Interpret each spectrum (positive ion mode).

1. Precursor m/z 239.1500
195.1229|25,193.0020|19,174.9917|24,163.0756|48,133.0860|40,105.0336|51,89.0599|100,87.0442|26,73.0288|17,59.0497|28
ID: Ion formula C10H23O6+; adduct and structure open. Likely class: Organooxygen compounds. May be an in-source fragment. Estimated probability 1.00. tR 25 s.
Peak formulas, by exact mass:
- 195.1229: C8H19O5+ (loss of C2H4O)
- 133.0860: C6H13O3+ (loss of C4H10O3)
- 105.0336: C7H5O+ (loss of C3H18O5)
- 89.0599: C4H9O2+ (loss of C6H14O4)
- 87.0442: C4H7O2+ (loss of C6H16O4)
- 73.0288: C3H5O2+ (loss of C7H18O4)
- 59.0497: C3H7O+ (loss of C7H16O5)

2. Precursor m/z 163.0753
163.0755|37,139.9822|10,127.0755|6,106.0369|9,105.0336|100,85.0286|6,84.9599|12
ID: Ion formula C10H11O2+; adduct and structure open. May be an in-source fragment. Estimated probability 1.00. tR 27 s.
Peak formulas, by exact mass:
- 163.0755: C10H11O2+ (precursor)
- 105.0336: C7H5O+ (loss of C3H6O)
- 85.0286: C4H5O2+ (loss of C6H6)

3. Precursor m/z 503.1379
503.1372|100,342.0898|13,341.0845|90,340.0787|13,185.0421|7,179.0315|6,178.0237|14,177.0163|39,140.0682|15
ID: Likely formula C19H28O14 ([M+Na]+, ion C19H28NaO14+). Likely class: Organooxygen compounds. Estimated probability 0.99. tR 28 s.
Peak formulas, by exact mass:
- 503.1372: C19H28NaO14+ (precursor)
- 341.0845: C13H18NaO9+ (loss of C6H10O5)
- 340.0787: C13H17NaO9+•
- 185.0421: C6H10NaO5+
- 179.0315: C7H8NaO4+
- 178.0237: C7H7NaO4+•
- 177.0163: C7H6NaO4+
Candidates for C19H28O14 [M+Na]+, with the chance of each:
- COc1cc(O)cc(OC2OC(CO)C(O)C(O)C2O)c1OC1OC(CO)C(O)C(O)C1O (in silico) 0.11
- COc1c(OC2OC(CO)C(O)C(O)C2O)ccc(OC2OC(CO)C(O)C(O)C2O)c1O (in silico) 0.04
- COc1cc(OC2OC(CO)C(O)C(O)C2O)cc(O)c1OC1OC(CO)C(O)C(O)C1O (in silico) 0.04
- not listed 0.81

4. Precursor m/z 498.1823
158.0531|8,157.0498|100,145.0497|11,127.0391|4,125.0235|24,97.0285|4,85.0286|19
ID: Likely formula C19H28O14 ([M+NH4]+, ion C19H32NO14+). Estimated probability 1.00. tR 29 s.
Peak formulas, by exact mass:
- 157.0498: C7H9O4+
- 145.0497: C6H9O4+
- 127.0391: C6H7O3+
- 125.0235: C6H5O3+
- 97.0285: C5H5O2+
- 85.0286: C4H5O2+
Candidates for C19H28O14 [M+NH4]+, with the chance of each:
- COc1cc(OC2OC(COC3OC(CO)C(O)C(O)C3O)C(O)C(O)C2O)cc(O)c1O (in silico) 0.09
- COc1c(O)cc(OC2OC(COC3OC(CO)C(O)C(O)C3O)C(O)C(O)C2O)cc1O (in silico) 0.04
- not listed 0.87

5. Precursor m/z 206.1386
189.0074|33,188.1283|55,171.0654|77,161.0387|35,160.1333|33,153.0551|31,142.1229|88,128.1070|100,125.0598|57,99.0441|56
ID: Ion formula C9H20NO4+; adduct and structure open. Estimated probability 0.92. tR 29 s.
Peak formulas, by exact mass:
- 188.1283: C9H18NO3+ (loss of H2O)
- 160.1333: C8H18NO2+ (loss of CH2O2)
- 142.1229: C8H16NO+ (loss of CH2O2 + H2O)
- 128.1070: C7H14NO+ (loss of C2H6O3)
- 125.0598: C7H9O2+ (loss of C2H11NO2)
- 99.0441: C5H7O2+ (loss of C4H13NO2)
Candidates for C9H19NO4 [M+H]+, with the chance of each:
- CC(C)CC(NC(C)C(O)O)C(=O)O 0.17
- CCC(C)C(NC(C)C(O)O)C(=O)O 0.13
- not listed 0.70

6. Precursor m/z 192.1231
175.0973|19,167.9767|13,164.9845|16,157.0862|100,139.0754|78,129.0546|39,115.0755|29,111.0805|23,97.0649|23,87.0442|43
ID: Ion formula C8H18NO4+; adduct and structure open. Estimated probability 1.00. tR 34 s.
Peak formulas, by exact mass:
- 175.0973: C8H15O4+ (loss of NH3)
- 157.0862: C8H13O3+ (loss of H2O + NH3)
- 139.0754: C8H11O2+ (loss of 2 H2O + NH3)
- 129.0546: C6H9O3+ (loss of C2H9NO)
- 115.0755: C6H11O2+ (loss of C2H7NO2)
- 111.0805: C7H11O+ (loss of CH7NO3)
- 97.0649: C6H9O+ (loss of C2H9NO3)
- 87.0442: C4H7O2+ (loss of C4H11NO2)

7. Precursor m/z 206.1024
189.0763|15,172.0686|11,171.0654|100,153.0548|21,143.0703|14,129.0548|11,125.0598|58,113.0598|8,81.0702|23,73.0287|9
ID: Likely formula C8H12O5 ([M+NH4]+, ion C8H16NO5+). Estimated probability 0.97. tR 34 s.
Peak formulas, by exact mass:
- 189.0763: C8H13O5+ (loss of NH3)
- 171.0654: C8H11O4+ (loss of H2O + NH3)
- 153.0548: C8H9O3+ (loss of 2 H2O + NH3)
- 143.0703: C7H11O3+ (loss of CH5NO2)
- 129.0548: C6H9O3+ (loss of C2H7NO2)
- 125.0598: C7H9O2+ (loss of CH7NO3)
- 113.0598: C6H9O2+ (loss of C2H7NO3)
- 81.0702: C6H9+ (loss of C2H7NO5)
- 73.0287: C3H5O2+ (loss of C5H11NO3)

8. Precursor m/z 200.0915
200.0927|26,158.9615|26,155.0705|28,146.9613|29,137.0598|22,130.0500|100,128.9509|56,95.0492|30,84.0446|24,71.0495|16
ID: Ion formula C9H14NO4+; adduct and structure open. Estimated probability 1.00. tR 35 s.
Peak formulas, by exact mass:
- 200.0927: C9H14NO4+ (precursor)
- 155.0705: C8H11O3+ (loss of CH3NO)
- 137.0598: C8H9O2+ (loss of CH5NO2)
- 130.0500: C5H8NO3+ (loss of C4H6O)
- 95.0492: C6H7O+ (loss of C3H7NO3)
- 84.0446: C4H6NO+ (loss of C5H8O3)
- 71.0495: C4H7O+ (loss of C5H7NO3)
Candidates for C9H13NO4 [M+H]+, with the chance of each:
- 5-oxo-1-(3-oxobutyl)pyrrolidine-2-carboxylic acid, CC(=O)CCN1C(=O)CCC1C(=O)O 0.20
- 1-butanoyl-5-oxopyrrolidine-2-carboxylic acid, CCCC(=O)N1C(=O)CCC1C(=O)O 0.04
- O=C1CCC(C(=O)OCC=CCO)N1 (in silico) 0.03
- not listed 0.73

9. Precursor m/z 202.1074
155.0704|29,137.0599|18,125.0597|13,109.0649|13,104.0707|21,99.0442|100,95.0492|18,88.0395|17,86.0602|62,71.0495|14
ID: Ion formula C9H16NO4+; adduct and structure open. Estimated probability 1.00. tR 36 s.
Peak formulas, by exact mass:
- 155.0704: C8H11O3+ (loss of CH5NO)
- 137.0599: C8H9O2+ (loss of CH7NO2)
- 125.0597: C7H9O2+ (loss of C2H7NO2)
- 109.0649: C7H9O+ (loss of C2H7NO3)
- 104.0707: C4H10NO2+ (loss of C5H6O2)
- 99.0442: C5H7O2+ (loss of C4H9NO2)
- 95.0492: C6H7O+ (loss of C3H9NO3)
- 88.0395: C3H6NO2+ (loss of C6H10O2)
- 86.0602: C4H8NO+ (loss of C5H8O3)
- 71.0495: C4H7O+ (loss of C5H9NO3)

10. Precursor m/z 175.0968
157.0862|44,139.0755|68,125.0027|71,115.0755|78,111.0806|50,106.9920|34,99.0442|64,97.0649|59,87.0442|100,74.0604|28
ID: Ion formula C8H15O4+; adduct and structure open. Estimated probability 1.00. tR 37 s.
Peak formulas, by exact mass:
- 157.0862: C8H13O3+ (loss of H2O)
- 139.0755: C8H11O2+ (loss of 2 H2O)
- 115.0755: C6H11O2+ (loss of C2H4O2)
- 111.0806: C7H11O+ (loss of CH2O2 + H2O)
- 99.0442: C5H7O2+ (loss of C3H8O2)
- 97.0649: C6H9O+ (loss of C2H6O3)
- 87.0442: C4H7O2+ (loss of C4H8O2)

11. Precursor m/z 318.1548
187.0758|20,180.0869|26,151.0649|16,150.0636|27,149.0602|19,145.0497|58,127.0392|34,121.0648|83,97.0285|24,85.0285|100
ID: Ion formula C14H24NO7+; adduct and structure open. Likely class: Organooxygen compounds. Estimated probability 1.00. tR 42 s.
Peak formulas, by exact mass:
- 187.0758: C12H11O2+ (loss of C2H13NO5)
- 180.0869: C6H14NO5+ (loss of C8H10O2)
- 149.0602: C9H9O2+ (loss of C5H15NO5)
- 145.0497: C6H9O4+ (loss of C8H15NO3)
- 127.0392: C6H7O3+ (loss of C8H17NO4)
- 121.0648: C8H9O+ (loss of C6H15NO6)
- 97.0285: C5H5O2+
- 85.0285: C4H5O2+

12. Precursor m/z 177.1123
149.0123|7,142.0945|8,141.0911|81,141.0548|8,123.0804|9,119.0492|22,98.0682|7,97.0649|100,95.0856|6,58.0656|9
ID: Likely formula C8H16O4 ([M+H]+, ion C8H17O4+). Estimated probability 0.96. tR 45 s.
Peak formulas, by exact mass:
- 141.0911: C8H13O2+ (loss of 2 H2O)
- 123.0804: C8H11O+ (loss of 3 H2O)
- 97.0649: C6H9O+ (loss of C2H8O3)
- 95.0856: C7H11+ (loss of CH6O4)
Candidates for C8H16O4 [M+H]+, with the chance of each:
- CC(O)C1(O)CCC(O)OC1C (in silico) 0.18
- 2,3-Dihydropyrenophorolic acid, CC(O)CCC(O)CCC(=O)O 0.04
- not listed 0.78

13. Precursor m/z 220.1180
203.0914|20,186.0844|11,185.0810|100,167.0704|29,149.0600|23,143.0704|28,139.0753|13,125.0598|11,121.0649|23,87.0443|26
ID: Likely formula C9H14O5 ([M+NH4]+, ion C9H18NO5+). Estimated probability 0.99. tR 46 s.
Peak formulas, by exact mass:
- 203.0914: C9H15O5+ (loss of NH3)
- 185.0810: C9H13O4+ (loss of H2O + NH3)
- 167.0704: C9H11O3+ (loss of 2 H2O + NH3)
- 149.0600: C9H9O2+ (loss of H9NO3)
- 143.0704: C7H11O3+ (loss of C2H7NO2)
- 139.0753: C8H11O2+ (loss of CH7NO3)
- 125.0598: C7H9O2+ (loss of C2H9NO3)
- 121.0649: C8H9O+ (loss of CH9NO4)
- 87.0443: C4H7O2+ (loss of C5H11NO3)

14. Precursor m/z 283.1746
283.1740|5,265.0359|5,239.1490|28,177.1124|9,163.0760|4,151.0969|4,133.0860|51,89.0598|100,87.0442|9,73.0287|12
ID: C12H26O7, [M+H]+: Hexaethylene glycol or an isomer (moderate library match). OCCOCCOCCOCCOCCOCCO. Belongs to Organic oxygen compounds > Organooxygen compounds. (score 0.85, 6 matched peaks). tR 47 s.
Peak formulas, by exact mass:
- 283.1740: C12H27O7+ (precursor)
- 239.1490: C10H23O6+ (loss of C2H4O)
- 177.1124: C8H17O4+ (loss of C4H10O3)
- 151.0969: C6H15O4+ (loss of C6H12O3)
- 133.0860: C6H13O3+ (loss of C6H14O4)
- 89.0598: C4H9O2+ (loss of C8H18O5)
- 87.0442: C4H7O2+ (loss of C8H20O5)

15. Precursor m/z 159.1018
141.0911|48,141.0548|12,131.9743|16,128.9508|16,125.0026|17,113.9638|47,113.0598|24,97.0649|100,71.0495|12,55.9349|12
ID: Likely formula C8H14O3 ([M+H]+, ion C8H15O3+). Estimated probability 0.93. tR 48 s.
Peak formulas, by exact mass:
- 141.0911: C8H13O2+ (loss of H2O)
- 113.0598: C6H9O2+ (loss of C2H6O)
- 97.0649: C6H9O+ (loss of C2H6O2)
- 71.0495: C4H7O+ (loss of C4H8O2)

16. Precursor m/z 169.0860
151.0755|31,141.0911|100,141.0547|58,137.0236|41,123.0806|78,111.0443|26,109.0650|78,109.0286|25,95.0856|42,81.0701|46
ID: Ion formula C9H13O3+; adduct and structure open. Estimated probability 1.00. tR 51 s.
Peak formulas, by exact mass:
- 151.0755: C9H11O2+ (loss of H2O)
- 141.0911: C8H13O2+ (loss of CO)
- 141.0547: C7H9O3+ (loss of C2H4)
- 123.0806: C8H11O+ (loss of CH2O2)
- 111.0443: C6H7O2+ (loss of C3H6O)
- 109.0650: C7H9O+ (loss of C2H4O2)
- 109.0286: C6H5O2+ (loss of C3H8O)
- 95.0856: C7H11+ (loss of C2H2O3)
- 81.0701: C6H9+ (loss of C3H4O3)

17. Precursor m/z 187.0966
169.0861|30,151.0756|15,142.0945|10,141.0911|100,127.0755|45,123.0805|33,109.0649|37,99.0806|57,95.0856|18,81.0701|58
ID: Ion formula C9H15O4+; adduct and structure open. Estimated probability 1.00. tR 55 s.
Peak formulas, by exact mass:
- 169.0861: C9H13O3+ (loss of H2O)
- 151.0756: C9H11O2+ (loss of 2 H2O)
- 141.0911: C8H13O2+ (loss of CH2O2)
- 127.0755: C7H11O2+ (loss of C2H4O2)
- 123.0805: C8H11O+ (loss of CH2O2 + H2O)
- 109.0649: C7H9O+ (loss of C2H6O3)
- 99.0806: C6H11O+ (loss of C3H4O3)
- 95.0856: C7H11+ (loss of C2H4O4)
- 81.0701: C6H9+ (loss of C3H6O4)

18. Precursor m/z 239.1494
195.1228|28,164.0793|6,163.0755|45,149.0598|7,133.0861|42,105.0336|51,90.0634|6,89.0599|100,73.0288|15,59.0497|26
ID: Ion formula C10H23O6+; adduct and structure open. Likely class: Organooxygen compounds. May be an in-source fragment. Estimated probability 1.00. tR 60 s.
Peak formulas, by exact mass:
- 195.1228: C8H19O5+ (loss of C2H4O)
- 133.0861: C6H13O3+ (loss of C4H10O3)
- 105.0336: C7H5O+ (loss of C3H18O5)
- 89.0599: C4H9O2+ (loss of C6H14O4)
- 73.0288: C3H5O2+ (loss of C7H18O4)
- 59.0497: C3H7O+ (loss of C7H16O5)

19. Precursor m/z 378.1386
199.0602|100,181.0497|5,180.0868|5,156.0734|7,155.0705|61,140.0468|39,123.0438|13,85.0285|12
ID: [M+NH4]+ of C15H20O10: Glucosyringic acid, COc1cc(C(=O)O)cc(OC)c1OC1OC(CO)C(O)C(O)C1O, or an isomer much like it. Likely class: Tannins. Estimated probability 0.93. tR 65 s.
Peak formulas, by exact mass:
- 199.0602: C9H11O5+ (loss of C6H13NO5)
- 181.0497: C9H9O4+ (loss of C6H15NO6)
- 180.0868: C6H14NO5+ (loss of C9H10O5)
- 155.0705: C8H11O3+
- 140.0468: C7H8O3+•
- 123.0438: C7H7O2+
- 85.0285: C4H5O2+
Candidates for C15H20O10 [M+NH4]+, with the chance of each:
- Glucosyringic acid, COc1cc(C(=O)O)cc(OC)c1OC1OC(CO)C(O)C(O)C1O 0.40
- Benzoic acid + 1O, 2MeO, O-Hex, COc1cc(C(=O)OC2OC(CO)C(O)C(O)C2O)cc(OC)c1O 0.12
- not listed 0.48

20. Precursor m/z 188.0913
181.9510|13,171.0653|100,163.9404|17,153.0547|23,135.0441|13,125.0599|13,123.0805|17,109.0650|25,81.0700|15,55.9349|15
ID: Likely formula C8H10O4 ([M+NH4]+, ion C8H14NO4+). Estimated probability 0.92. tR 65 s.
Peak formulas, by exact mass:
- 171.0653: C8H11O4+ (loss of NH3)
- 153.0547: C8H9O3+ (loss of H2O + NH3)
- 135.0441: C8H7O2+ (loss of 2 H2O + NH3)
- 125.0599: C7H9O2+ (loss of CH5NO2)
- 109.0650: C7H9O+ (loss of CH5NO3)
- 81.0700: C6H9+ (loss of C2H5NO4)

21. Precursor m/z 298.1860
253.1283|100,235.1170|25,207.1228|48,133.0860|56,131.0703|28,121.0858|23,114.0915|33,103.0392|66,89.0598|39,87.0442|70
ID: Ion formula C12H28NO7+; adduct and structure open. Likely class: Carboxylic acids and derivatives. Estimated probability 1.00. tR 68 s.
Peak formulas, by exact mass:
- 253.1283: C10H21O7+ (loss of C2H7N)
- 235.1170: C10H19O6+ (loss of C2H9NO)
- 207.1228: C9H19O5+ (loss of C3H9NO2)
- 133.0860: C6H13O3+ (loss of C6H15NO4)
- 131.0703: C6H11O3+ (loss of C6H17NO4)
- 121.0858: C5H13O3+ (loss of C7H15NO4)
- 103.0392: C4H7O3+ (loss of C8H21NO4)
- 89.0598: C4H9O2+
- 87.0442: C4H7O2+

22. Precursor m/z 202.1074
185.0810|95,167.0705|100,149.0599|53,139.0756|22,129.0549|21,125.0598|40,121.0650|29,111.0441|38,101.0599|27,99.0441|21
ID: Ion formula C9H16NO4+; adduct and structure open. Estimated probability 1.00. tR 69 s.
Peak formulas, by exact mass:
- 185.0810: C9H13O4+ (loss of NH3)
- 167.0705: C9H11O3+ (loss of H2O + NH3)
- 149.0599: C9H9O2+ (loss of 2 H2O + NH3)
- 139.0756: C8H11O2+ (loss of CH5NO2)
- 129.0549: C6H9O3+ (loss of C3H7NO)
- 125.0598: C7H9O2+ (loss of C2H7NO2)
- 121.0650: C8H9O+ (loss of CH7NO3)
- 111.0441: C6H7O2+ (loss of C3H9NO2)
- 101.0599: C5H9O2+ (loss of C4H7NO2)
- 99.0441: C5H7O2+ (loss of C4H9NO2)

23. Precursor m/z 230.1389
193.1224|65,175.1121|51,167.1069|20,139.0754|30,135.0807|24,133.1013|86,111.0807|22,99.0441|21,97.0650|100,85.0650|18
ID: Likely formula C11H16O4 ([M+NH4]+, ion C11H20NO4+). Estimated probability 0.98. tR 70 s.
Peak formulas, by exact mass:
- 167.1069: C10H15O2+ (loss of CH5NO2)
- 139.0754: C8H11O2+ (loss of C3H9NO2)
- 135.0807: C9H11O+ (loss of C2H9NO3)
- 133.1013: C10H13+ (loss of CH7NO4)
- 111.0807: C7H11O+ (loss of C4H9NO3)
- 99.0441: C5H7O2+ (loss of C6H13NO2)
- 97.0650: C6H9O+ (loss of C5H11NO3)
- 85.0650: C5H9O+ (loss of C6H11NO3)

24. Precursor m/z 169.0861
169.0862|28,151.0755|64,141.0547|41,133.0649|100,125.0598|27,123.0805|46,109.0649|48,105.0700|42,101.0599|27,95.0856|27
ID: Ion formula C9H13O3+; adduct and structure open. Estimated probability 1.00. tR 77 s.
Peak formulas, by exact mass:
- 169.0862: C9H13O3+ (precursor)
- 151.0755: C9H11O2+ (loss of H2O)
- 141.0547: C7H9O3+ (loss of C2H4)
- 133.0649: C9H9O+ (loss of 2 H2O)
- 125.0598: C7H9O2+ (loss of C2H4O)
- 123.0805: C8H11O+ (loss of CH2O2)
- 109.0649: C7H9O+ (loss of C2H4O2)
- 105.0700: C8H9+ (loss of CH2O2 + H2O)
- 101.0599: C5H9O2+ (loss of C4H4O)
- 95.0856: C7H11+ (loss of C2H2O3)

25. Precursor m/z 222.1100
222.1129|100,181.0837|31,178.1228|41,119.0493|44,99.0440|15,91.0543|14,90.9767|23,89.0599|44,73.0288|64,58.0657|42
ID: Ion formula C12H16NO3+; adduct and structure open. Estimated probability 0.91. tR 77 s.
Peak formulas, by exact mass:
- 222.1129: C12H16NO3+ (precursor)
- 178.1228: C11H16NO+ (loss of CO2)
- 119.0493: C8H7O+ (loss of C4H9NO2)
- 99.0440: C5H7O2+ (loss of C7H9NO)
- 91.0543: C7H7+ (loss of C5H9NO3)
- 73.0288: C3H5O2+ (loss of C9H11NO)
- 58.0657: C3H8N+ (loss of C9H8O3)

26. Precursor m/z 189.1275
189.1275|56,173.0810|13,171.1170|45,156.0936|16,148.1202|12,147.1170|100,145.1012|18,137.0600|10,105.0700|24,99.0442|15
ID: Ion formula C13H17O+; adduct and structure open. Estimated probability 0.93. tR 79 s.
Peak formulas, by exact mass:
- 189.1275: C13H17O+ (precursor)
- 171.1170: C13H15+ (loss of H2O)
- 156.0936: C12H12+•
- 147.1170: C11H15+ (loss of C2H2O)
- 145.1012: C11H13+ (loss of C2H4O)
- 105.0700: C8H9+ (loss of C5H8O)

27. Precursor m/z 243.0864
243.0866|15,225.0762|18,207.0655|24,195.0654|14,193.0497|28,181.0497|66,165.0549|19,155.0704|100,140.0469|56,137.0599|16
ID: Likely formula C11H14O6 ([M+H]+, ion C11H15O6+). Likely class: Organooxygen compounds. Estimated probability 0.98. tR 79 s.
Peak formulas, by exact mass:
- 243.0866: C11H15O6+ (precursor)
- 225.0762: C11H13O5+ (loss of H2O)
- 207.0655: C11H11O4+ (loss of 2 H2O)
- 195.0654: C10H11O4+ (loss of CH4O2)
- 193.0497: C10H9O4+ (loss of CH6O2)
- 181.0497: C9H9O4+ (loss of C2H6O2)
- 165.0549: C9H9O3+ (loss of C2H6O3)
- 155.0704: C8H11O3+ (loss of C3H4O3)
- 140.0469: C7H8O3+•
- 137.0599: C8H9O2+ (loss of C3H6O4)
Candidates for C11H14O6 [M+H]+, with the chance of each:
- 2,3-dihydroxy-1-(4-hydroxy-3,5-dimethoxyphenyl)propan-1-one, COc1cc(C(=O)C(O)CO)cc(OC)c1O 0.48
- methyl 2-hydroxy-2-(4-hydroxy-3,5-dimethoxyphenyl)acetate, COC(=O)C(O)c1cc(OC)c(O)c(OC)c1 0.04
- not listed 0.48

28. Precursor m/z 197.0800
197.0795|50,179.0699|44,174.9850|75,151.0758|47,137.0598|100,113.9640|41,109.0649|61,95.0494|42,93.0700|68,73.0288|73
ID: Ion formula C10H13O4+; adduct and structure open. Estimated probability 1.00. tR 80 s.
Peak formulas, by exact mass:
- 197.0795: C10H13O4+ (precursor)
- 179.0699: C10H11O3+ (loss of H2O)
- 151.0758: C9H11O2+ (loss of CH2O2)
- 137.0598: C8H9O2+ (loss of C2H4O2)
- 109.0649: C7H9O+ (loss of C3H4O3)
- 95.0494: C6H7O+ (loss of C4H6O3)
- 93.0700: C7H9+ (loss of C3H4O4)
- 73.0288: C3H5O2+ (loss of C7H8O2)
Candidates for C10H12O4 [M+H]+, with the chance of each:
- Cantharidin, CC12C(=O)OC(=O)C1(C)C1CCC2O1 0.22
- 4Hydroxy3MEthoxyPhenylPropionic acid, COc1cc(CCC(=O)O)ccc1O 0.06
- Furanone A, CCCC1=C(C=CC(=O)O)C(=O)CO1 0.03
- COc1ccc(CCC(=O)O)cc1O 0.03
- not listed 0.66

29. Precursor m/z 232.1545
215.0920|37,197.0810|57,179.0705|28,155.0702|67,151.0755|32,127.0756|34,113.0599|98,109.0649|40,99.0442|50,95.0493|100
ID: Likely formula C11H18O4 ([M+NH4]+, ion C11H22NO4+). Estimated probability 0.95. tR 81 s.
Peak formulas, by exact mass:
- 155.0702: C8H11O3+ (loss of C3H11NO)
- 151.0755: C9H11O2+ (loss of C2H11NO2)
- 127.0756: C7H11O2+ (loss of C4H11NO2)
- 113.0599: C6H9O2+ (loss of C5H13NO2)
- 109.0649: C7H9O+ (loss of C4H13NO3)
- 99.0442: C5H7O2+ (loss of C6H15NO2)
- 95.0493: C6H7O+ (loss of C5H15NO3)

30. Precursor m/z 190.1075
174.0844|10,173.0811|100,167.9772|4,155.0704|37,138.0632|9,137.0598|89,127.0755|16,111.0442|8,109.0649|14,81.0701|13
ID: Ion formula C8H16NO4+; adduct and structure open. Estimated probability 1.00. tR 82 s.
Peak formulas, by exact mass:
- 173.0811: C8H13O4+ (loss of NH3)
- 155.0704: C8H11O3+ (loss of H2O + NH3)
- 137.0598: C8H9O2+ (loss of 2 H2O + NH3)
- 127.0755: C7H11O2+ (loss of CH5NO2)
- 111.0442: C6H7O2+ (loss of C2H9NO2)
- 109.0649: C7H9O+ (loss of CH7NO3)
- 81.0701: C6H9+ (loss of C2H7NO4)

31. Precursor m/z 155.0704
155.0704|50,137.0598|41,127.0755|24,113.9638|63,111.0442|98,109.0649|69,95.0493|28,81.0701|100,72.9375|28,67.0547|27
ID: Ion formula C8H11O3+; adduct and structure open. Estimated probability 1.00. tR 83 s.
Peak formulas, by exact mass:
- 155.0704: C8H11O3+ (precursor)
- 137.0598: C8H9O2+ (loss of H2O)
- 127.0755: C7H11O2+ (loss of CO)
- 111.0442: C6H7O2+ (loss of C2H4O)
- 109.0649: C7H9O+ (loss of CH2O2)
- 95.0493: C6H7O+ (loss of C2H4O2)
- 81.0701: C6H9+ (loss of C2H2O3)
- 67.0547: C5H7+ (loss of C3H4O3)

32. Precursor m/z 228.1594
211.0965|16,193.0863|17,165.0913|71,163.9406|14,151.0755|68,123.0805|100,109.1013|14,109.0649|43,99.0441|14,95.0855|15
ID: Likely formula C12H18O3 ([M+NH4]+, ion C12H22NO3+). Estimated probability 0.91. tR 86 s.
Peak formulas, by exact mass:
- 165.0913: C10H13O2+ (loss of C2H9NO)
- 151.0755: C9H11O2+ (loss of C3H11NO)
- 123.0805: C8H11O+ (loss of C4H11NO2)
- 109.1013: C8H13+ (loss of C4H9NO3)
- 109.0649: C7H9O+ (loss of C5H13NO2)
- 99.0441: C5H7O2+ (loss of C7H15NO)
- 95.0855: C7H11+ (loss of C5H11NO3)

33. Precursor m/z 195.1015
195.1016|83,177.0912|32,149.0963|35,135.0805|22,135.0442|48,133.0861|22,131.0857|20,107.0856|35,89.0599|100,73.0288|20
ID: Ion formula C11H15O3+; adduct and structure open. Estimated probability 1.00. tR 86 s.
Peak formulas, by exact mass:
- 195.1016: C11H15O3+ (precursor)
- 177.0912: C11H13O2+ (loss of H2O)
- 149.0963: C10H13O+ (loss of CH2O2)
- 135.0805: C9H11O+ (loss of C2H4O2)
- 135.0442: C8H7O2+ (loss of C3H8O)
- 131.0857: C10H11+ (loss of CH2O2 + H2O)
- 107.0856: C8H11+ (loss of C3H4O3)
- 73.0288: C3H5O2+ (loss of C8H10O)

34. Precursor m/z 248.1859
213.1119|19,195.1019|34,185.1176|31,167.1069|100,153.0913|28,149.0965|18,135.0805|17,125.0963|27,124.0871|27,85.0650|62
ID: Likely formula C12H22O4 ([M+NH4]+, ion C12H26NO4+). Estimated probability 0.90. tR 87 s.
Peak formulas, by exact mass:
- 185.1176: C10H17O3+ (loss of C2H9NO)
- 167.1069: C10H15O2+ (loss of C2H11NO2)
- 153.0913: C9H13O2+ (loss of C3H13NO2)
- 149.0965: C10H13O+ (loss of C2H13NO3)
- 135.0805: C9H11O+ (loss of C3H15NO3)
- 125.0963: C8H13O+ (loss of C4H13NO3)
- 85.0650: C5H9O+ (loss of C7H17NO3)

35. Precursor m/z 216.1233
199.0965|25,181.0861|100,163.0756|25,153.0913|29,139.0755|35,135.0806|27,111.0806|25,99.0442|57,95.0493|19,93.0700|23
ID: Likely formula C10H14O4 ([M+NH4]+, ion C10H18NO4+). Estimated probability 0.99. tR 87 s.
Peak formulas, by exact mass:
- 199.0965: C10H15O4+ (loss of NH3)
- 181.0861: C10H13O3+ (loss of H2O + NH3)
- 163.0756: C10H11O2+ (loss of 2 H2O + NH3)
- 153.0913: C9H13O2+ (loss of CH5NO2)
- 139.0755: C8H11O2+ (loss of C2H7NO2)
- 135.0806: C9H11O+ (loss of CH7NO3)
- 111.0806: C7H11O+ (loss of C3H7NO3)
- 99.0442: C5H7O2+ (loss of C5H11NO2)
- 95.0493: C6H7O+ (loss of C4H11NO3)
- 93.0700: C7H9+ (loss of C3H9NO4)
Candidates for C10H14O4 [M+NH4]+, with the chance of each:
- 1-(2-methyl-5-oxooxolan-2-yl)pentane-1,4-dione, CC(=O)CCC(=O)C1(C)CCC(=O)O1 0.23
- CC1C2OC3(C)CC(=O)C1CC3(O)O2 0.03
- not listed 0.74

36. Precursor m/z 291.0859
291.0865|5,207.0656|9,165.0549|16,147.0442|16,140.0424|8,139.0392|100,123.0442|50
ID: Putatively epicatechin (C15H14O6, [M+H]+): Oc1cc(O)c2c(c1)OC(c1ccc(O)c(O)c1)C(O)C2 The spectrum does not separate it from 3`,4,4`,5,7-Pentahydroxyflavan (Oc1cc(O)c2c(c1)OC(c1ccc(O)c(O)c1)CC2O). tR 89 s.
Peak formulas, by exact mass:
- 291.0865: C15H15O6+ (precursor)
- 207.0656: C11H11O4+ (loss of C4H4O2)
- 165.0549: C9H9O3+ (loss of C6H6O3)
- 147.0442: C9H7O2+ (loss of C6H8O4)
- 139.0392: C7H7O3+ (loss of C8H8O3)
- 123.0442: C7H7O2+ (loss of C8H8O4)

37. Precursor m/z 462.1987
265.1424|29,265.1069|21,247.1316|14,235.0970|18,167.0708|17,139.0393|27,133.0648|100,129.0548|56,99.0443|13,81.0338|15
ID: Likely formula C20H28O11 ([M+NH4]+, ion C20H32NO11+). Estimated probability 0.93. tR 90 s.
Peak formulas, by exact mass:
- 265.1424: C15H21O4+ (loss of C5H11NO7)
- 265.1069: C14H17O5+ (loss of C6H15NO6)
- 247.1316: C15H19O3+
- 235.0970: C13H15O4+
- 167.0708: C9H11O3+
- 139.0393: C7H7O3+
- 133.0648: C9H9O+
- 129.0548: C6H9O3+
- 99.0443: C5H7O2+
- 81.0338: C5H5O+

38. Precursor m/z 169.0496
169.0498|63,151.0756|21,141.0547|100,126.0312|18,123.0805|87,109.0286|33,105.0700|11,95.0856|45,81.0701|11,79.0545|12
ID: Likely formula C8H8O4 ([M+H]+, ion C8H9O4+). Estimated probability 0.96. tR 91 s.
Peak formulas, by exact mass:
- 169.0498: C8H9O4+ (precursor)
- 141.0547: C7H9O3+ (loss of CO)
- 126.0312: C6H6O3+•
- 109.0286: C6H5O2+ (loss of C2H4O2)
- 81.0701: C6H9+ (loss of C2O4)
- 79.0545: C6H7+ (loss of C2H2O4)
Candidates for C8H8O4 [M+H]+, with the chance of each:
- 2,6-Dimethoxyquinone, COC1=CC(=O)C=C(OC)C1=O 0.18
- 2,5-Dimethoxy-1,4-benzoquinone, COC1=CC(=O)C(OC)=CC1=O 0.14
- 4,5-dimethoxycyclohexa-3,5-diene-1,2-dione, COC1=CC(=O)C(=O)C=C1OC 0.05
- 3,5-dimethoxycyclohexa-3,5-diene-1,2-dione, COC1=CC(=O)C(=O)C(OC)=C1 0.04
- not listed 0.59

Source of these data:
Organism or sample type: Homo sapiens
Instrument: Q Exactive
Method: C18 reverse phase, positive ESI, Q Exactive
Time: day 8
Extract: ethanol-water (9:1)
Material: feces
Repository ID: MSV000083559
